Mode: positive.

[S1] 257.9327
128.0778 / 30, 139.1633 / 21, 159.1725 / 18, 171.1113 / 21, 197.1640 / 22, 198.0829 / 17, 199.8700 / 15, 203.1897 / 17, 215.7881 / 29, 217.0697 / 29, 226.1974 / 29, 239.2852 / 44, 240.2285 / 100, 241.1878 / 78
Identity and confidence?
Unassigned. RT = 5.4 min

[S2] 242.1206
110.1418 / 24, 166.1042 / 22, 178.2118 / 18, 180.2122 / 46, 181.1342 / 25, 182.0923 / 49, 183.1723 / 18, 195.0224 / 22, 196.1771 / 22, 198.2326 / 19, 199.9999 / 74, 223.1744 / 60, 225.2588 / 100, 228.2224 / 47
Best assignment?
Not annotated. RT = 4.3 min

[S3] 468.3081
104.1070 / 47 <C5H14NO+>, 184.0736 / 100 <C5H15NO4P+>, 285.2428 / 4 <C17H33O3+ (C5H14NO4P lost)>, 450.2986 / 12 <C22H45NO6P+ (H2O lost)>, 468.3094 / 30 <precursor>
Identity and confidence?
lysophosphatidylcholine; LPC 14:0; C22H46NO7P; [M+H]+. Branching and the place of the chain on the backbone are not determined. RT = 6.2 min

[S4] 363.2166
97.0646 / 4 <C6H9O+>, 121.0648 / 31 <C8H9O+>, 123.0806 / 5 <C8H11O+>, 187.1125 / 5 <C13H15O+ (C8H16O4 lost)>, 241.1593 / 6 <C17H21O+ (C4H10O4 lost)>, 267.1744 / 18 <C19H23O+ (C2H8O4 lost)>, 269.1903 / 13 <C19H25O+ (C2H6O4 lost)>, 281.1902 / 5 <C20H25O+ (CH6O4 lost)>, 291.1743 / 8 <C21H23O+ (H8O4 lost)>, 297.1847 / 11 <C20H25O2+ (CH6O3 lost)>, 309.1852 / 25 <C21H25O2+ (3 H2O lost)>, 327.1955 / 36 <C21H27O3+ (2 H2O lost)>, 345.2063 / 18 <C21H29O4+ (H2O lost)>, 363.2169 / 100 <precursor>
Best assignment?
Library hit: Hydrocortisone; C21H30O5; [M+H]+; C1C(O)C2C(CCC3=CC(=O)CCC32C)C2CCC(O)(C(=O)CO)C12C. Class: Lipids and lipid-like molecules > Steroids and steroid derivatives. RT = 3.0 min

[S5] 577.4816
95.0854 / 5 <C7H11+>, 97.1011 / 4 <C7H13+>, 121.1012 / 8 <C9H13+>, 139.1119 / 12 <C9H15O+>, 185.1175 / 9 <C10H17O3+>, 263.2372 / 4 <C18H31O+>, 279.2320 / 10 <C18H31O2+>, 375.3622 / 5 <C26H47O+>, 433.3677 / 9 <C28H49O3+ (C8H16O2 lost)>, 513.4673 / 6 <C35H61O2+ (CH2O2 + H2O lost)>, 523.4514 / 13 <C36H59O2+ (3 H2O lost)>, 541.4615 / 47 <C36H61O3+ (2 H2O lost)>, 559.4718 / 64 <C36H63O4+ (H2O lost)>, 577.4827 / 100 <precursor>
What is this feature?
The ion is C36H65O5+. (p = 0.99). RT = 8.1 min

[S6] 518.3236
104.1070 / 45 <C5H14NO+>, 184.0737 / 100 <C5H15NO4P+>, 500.3145 / 10 <C26H47NO6P+ (H2O lost)>, 518.3253 / 21 <precursor>
Annotation?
Fragments are those of a lysophosphatidylcholine. Mass fits LPC 18:3, C26H48NO7P, as [M+H]+. RT = 6.3 min

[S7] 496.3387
104.1069 / 45 <C5H14NO+>, 184.0734 / 100 <C5H15NO4P+>, 478.3297 / 11 <C24H49NO6P+ (H2O lost)>, 496.3404 / 27 <precursor>
Annotation?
Lipid: LPC 16:0 (C24H50NO7P, [M+H]+). Branching and the place of the chain on the backbone are not determined. RT = 8.2 min

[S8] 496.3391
104.1069 / 46 <C5H14NO+>, 184.0735 / 100 <C5H15NO4P+>, 478.3300 / 11 <C24H49NO6P+ (H2O lost)>, 496.3404 / 27 <precursor>
Best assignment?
Level 3: LPC 16:0 | C24H50NO7P | [M+H]+. RT = 7.8 min

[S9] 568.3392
104.1069 / 47 <C5H14NO+>, 184.0735 / 100 <C5H15NO4P+>, 508.2520 / 5, 550.3297 / 8 <C30H49NO6P+ (H2O lost)>, 568.3398 / 14 <precursor>
What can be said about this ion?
Lipid: LPC 22:6 (C30H50NO7P, [M+H]+). The chain is known only by its carbons and double bonds. RT = 6.7 min

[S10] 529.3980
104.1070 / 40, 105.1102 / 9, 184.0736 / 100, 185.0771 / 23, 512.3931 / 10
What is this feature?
Unassigned. RT = 7.8 min

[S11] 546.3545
104.1069 / 47 <C5H14NO+>, 184.0735 / 100 <C5H15NO4P+>, 528.3456 / 10 <C28H51NO6P+ (H2O lost)>, 546.3565 / 22 <precursor>
What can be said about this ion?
Fragments are those of a lysophosphatidylcholine. Mass fits LPC 20:3, C28H52NO7P, as [M+H]+. RT = 7.3 min

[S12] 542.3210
146.9820 / 61 <C2H5NaO4P+>, 337.2743 / 27 <C21H37O3+>, 359.2562 / 8 <C21H36NaO3+ (C5H14NO4P lost)>, 483.2486 / 100 <C23H41NaO7P+ (C3H9N lost)>, 542.3228 / 33 <precursor>
Identity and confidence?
Ion C26H50NNaO7P+, likely [M+Na]+ of C26H50NO7P; structure open. Likely class: Glycerophospholipids. (p = 0.96). RT = 6.7 min

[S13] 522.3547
104.1069 / 44 <C5H14NO+>, 184.0734 / 100 <C5H15NO4P+>, 504.3454 / 12 <C26H51NO6P+ (H2O lost)>, 522.3560 / 25 <precursor>
Which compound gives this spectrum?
lysophosphatidylcholine; LPC 18:1; C26H52NO7P; [M+H]+. RT = 8.1 min

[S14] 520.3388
104.1069 / 45 <C5H14NO+>, 184.0734 / 100 <C5H15NO4P+>, 502.3298 / 11 <C26H49NO6P+ (H2O lost)>, 520.3402 / 24 <precursor>
What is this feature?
lysophosphatidylcholine; LPC 18:2; C26H50NO7P; [M+H]+. RT = 7.0 min

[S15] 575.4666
95.0854 / 9 <C7H11+>, 97.1011 / 21 <C7H13+>, 125.0963 / 41 <C8H13O+>, 171.1019 / 36 <C9H15O3+>, 189.1126 / 11 <C9H17O4+>, 279.2319 / 11 <C18H31O2+>, 387.3619 / 24 <C27H47O+ (C9H16O4 lost)>, 389.3419 / 28 <C26H45O2+ (C10H18O3 lost)>, 403.3570 / 13 <C27H47O2+ (C9H16O3 lost)>, 461.3622 / 12 <C29H49O4+ (C7H14O lost)>, 521.4355 / 17 <C36H57O2+ (3 H2O lost)>, 539.4459 / 50 <C36H59O3+ (2 H2O lost)>, 557.4564 / 100 <C36H61O4+ (H2O lost)>, 575.4663 / 93 <precursor>
Which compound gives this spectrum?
The ion is C36H63O5+. (p = 0.96). RT = 8.7 min

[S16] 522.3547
104.1069 / 45 <C5H14NO+>, 184.0735 / 100 <C5H15NO4P+>, 504.3456 / 12 <C26H51NO6P+ (H2O lost)>, 522.3560 / 25 <precursor>
Identity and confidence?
LPC 18:1, C26H52NO7P, [M+H]+; lysophosphatidylcholine by its class-specific fragments. RT = 7.9 min

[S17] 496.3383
104.1069 / 47 <C5H14NO+>, 184.0734 / 100 <C5H15NO4P+>, 478.3296 / 11 <C24H49NO6P+ (H2O lost)>, 496.3401 / 28 <precursor>
Which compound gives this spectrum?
[M+H]+ of LPC 16:0, C24H50NO7P (rule-based lipid annotation). RT = 7.6 min

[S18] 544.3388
104.1069 / 48 <C5H14NO+>, 184.0734 / 100 <C5H15NO4P+>, 526.3298 / 9 <C28H49NO6P+ (H2O lost)>, 544.3402 / 18 <precursor>
Annotation?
[M+H]+ of LPC 20:4, C28H50NO7P (rule-based lipid annotation). RT = 6.8 min

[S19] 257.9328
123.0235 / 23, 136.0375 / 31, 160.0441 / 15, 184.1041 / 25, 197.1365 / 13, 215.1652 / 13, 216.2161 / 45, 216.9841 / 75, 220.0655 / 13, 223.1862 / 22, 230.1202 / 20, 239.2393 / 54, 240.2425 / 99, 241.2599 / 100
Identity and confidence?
Unassigned. RT = 4.1 min

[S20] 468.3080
104.1069 / 50 <C5H14NO+>, 184.0736 / 100 <C5H15NO4P+>, 450.2986 / 12 <C22H45NO6P+ (H2O lost)>, 468.3092 / 27 <precursor>
Which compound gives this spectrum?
Level 3: LPC 14:0 | C22H46NO7P | [M+H]+. RT = 6.3 min

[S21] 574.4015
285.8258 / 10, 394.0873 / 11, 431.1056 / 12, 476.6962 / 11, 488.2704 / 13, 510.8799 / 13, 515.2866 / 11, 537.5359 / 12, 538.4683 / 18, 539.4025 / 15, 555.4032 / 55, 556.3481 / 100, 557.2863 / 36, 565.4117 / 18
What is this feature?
Not annotated. RT = 5.3 min

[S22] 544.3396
104.1070 / 44 <C5H14NO+>, 184.0736 / 100 <C5H15NO4P+>, 485.2548 / 9, 526.3301 / 11 <C28H49NO6P+ (H2O lost)>, 544.3447 / 34 <precursor>
What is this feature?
Lipid: LPC 20:4 (C28H50NO7P, [M+H]+). RT = 7.1 min

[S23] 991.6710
104.1069 / 51 <C5H14NO+>, 184.0735 / 79 <C5H15NO4P+>, 478.3297 / 16 <C24H49NO6P+>, 496.3402 / 100 <C24H51NO7P+>
Annotation?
The ion is C48H101N2O14P2+. Likely class: Glycerophospholipids. (p = 0.99). RT = 7.7 min

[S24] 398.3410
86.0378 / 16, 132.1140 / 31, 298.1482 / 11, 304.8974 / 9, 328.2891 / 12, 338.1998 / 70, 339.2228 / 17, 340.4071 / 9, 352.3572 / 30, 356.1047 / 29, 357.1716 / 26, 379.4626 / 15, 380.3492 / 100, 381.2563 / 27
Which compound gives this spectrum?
Unknown. RT = 8.8 min

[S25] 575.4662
97.1011 / 21 <C7H13+>, 125.0962 / 45 <C8H13O+>, 171.1018 / 42 <C9H15O3+>, 189.1125 / 12 <C9H17O4+>, 279.2320 / 14 <C18H31O2+>, 387.3619 / 25 <C27H47O+ (C9H16O4 lost)>, 389.3418 / 14 <C26H45O2+ (C10H18O3 lost)>, 403.3572 / 15 <C27H47O2+ (C9H16O3 lost)>, 443.3520 / 10 <C29H47O3+ (C7H16O2 lost)>, 461.3627 / 29 <C29H49O4+ (C7H14O lost)>, 521.4359 / 15 <C36H57O2+ (3 H2O lost)>, 539.4460 / 36 <C36H59O3+ (2 H2O lost)>, 557.4562 / 100 <C36H61O4+ (H2O lost)>, 575.4651 / 72 <precursor>
Identity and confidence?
The ion is C36H63O5+. (p = 0.96). RT = 9.0 min

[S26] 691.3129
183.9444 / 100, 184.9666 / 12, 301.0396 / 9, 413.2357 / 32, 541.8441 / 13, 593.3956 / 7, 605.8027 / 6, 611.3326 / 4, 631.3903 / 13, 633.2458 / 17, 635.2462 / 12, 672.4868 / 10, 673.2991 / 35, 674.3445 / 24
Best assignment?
No annotation. RT = 8.9 min

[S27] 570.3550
104.1069 / 48 <C5H14NO+>, 133.0860 / 13, 177.1122 / 5, 184.0735 / 100 <C5H15NO4P+>, 510.2671 / 11, 511.2692 / 7, 552.3452 / 9 <C30H51NO6P+ (H2O lost)>, 570.3550 / 14 <precursor>
Identity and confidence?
[M+H]+ of LPC 22:5, C30H52NO7P (rule-based lipid annotation). The chain is known only by its carbons and double bonds. RT = 7.4 min

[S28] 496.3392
104.1070 / 45 <C5H14NO+>, 184.0736 / 100 <C5H15NO4P+>, 478.3300 / 11 <C24H49NO6P+ (H2O lost)>, 496.3406 / 26 <precursor>
What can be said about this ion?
lysophosphatidylcholine; LPC 16:0; C24H50NO7P; [M+H]+. RT = 8.0 min

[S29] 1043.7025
104.1069 / 55 <C5H14NO+>, 184.0735 / 100 <C5H15NO4P+>, 504.3454 / 18 <C26H51NO6P+>, 522.3560 / 96
Identity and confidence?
The ion is C52H105N2O14P2+. Likely class: Glycerophospholipids. (p = 0.99). RT = 7.8 min

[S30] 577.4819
95.0854 / 7 <C7H11+>, 97.1011 / 8 <C7H13+>, 121.1013 / 9 <C9H13+>, 125.0963 / 10 <C8H13O+>, 139.1120 / 16 <C9H15O+>, 171.1019 / 8 <C9H15O3+>, 185.1175 / 10 <C10H17O3+>, 279.2322 / 17 <C18H31O2+>, 391.3577 / 9 <C26H47O2+ (C10H18O3 lost)>, 433.3681 / 11 <C28H49O3+ (C8H16O2 lost)>, 523.4513 / 14 <C36H59O2+ (3 H2O lost)>, 541.4619 / 55 <C36H61O3+ (2 H2O lost)>, 559.4722 / 75 <C36H63O4+ (H2O lost)>, 577.4830 / 100 <precursor>
Identity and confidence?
The ion is C36H65O5+. (p = 0.99). RT = 8.5 min

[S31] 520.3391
104.1069 / 46 <C5H14NO+>, 184.0735 / 100 <C5H15NO4P+>, 502.3299 / 11 <C26H49NO6P+ (H2O lost)>, 520.3404 / 23 <precursor>
Which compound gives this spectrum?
Fragments are those of a lysophosphatidylcholine. Mass fits LPC 18:2, C26H50NO7P, as [M+H]+. RT = 7.2 min

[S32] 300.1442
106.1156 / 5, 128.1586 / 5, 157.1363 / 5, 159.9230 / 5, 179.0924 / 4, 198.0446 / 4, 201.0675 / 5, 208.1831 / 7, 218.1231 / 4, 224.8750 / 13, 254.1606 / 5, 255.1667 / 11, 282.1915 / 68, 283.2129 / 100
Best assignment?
No annotation. RT = 5.8 min

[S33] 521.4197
95.0855 / 9 <C7H11+>, 101.0597 / 8 <C5H9O2+>, 109.1013 / 8 <C8H13+>, 111.0442 / 16 <C6H7O2+>, 137.0599 / 7 <C8H9O2+>, 345.2792 / 10 <C23H37O2+ (C9H20O3 lost)>, 359.2940 / 11 <C24H39O2+ (C8H18O3 lost)>, 373.3105 / 8 <C25H41O2+ (C7H16O3 lost)>, 391.3570 / 11 <C26H47O2+ (C6H10O3 lost)>, 457.4043 / 82 <C31H53O2+ (CH2O2 + H2O lost)>, 467.3888 / 45 <C32H51O2+ (3 H2O lost)>, 485.3994 / 51 <C32H53O3+ (2 H2O lost)>, 503.4098 / 29 <C32H55O4+ (H2O lost)>, 521.4210 / 100 <precursor>
Best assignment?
Best ion formula, uncertain: C32H57O5+. (p = 0.89). RT = 6.4 min

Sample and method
Sample origin: Homo sapiens
Instrument: LTQ Velos ETD
Clinical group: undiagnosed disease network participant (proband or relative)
Method: LC-MS/MS lipidomics positive mode
Material: blood plasma
Dataset: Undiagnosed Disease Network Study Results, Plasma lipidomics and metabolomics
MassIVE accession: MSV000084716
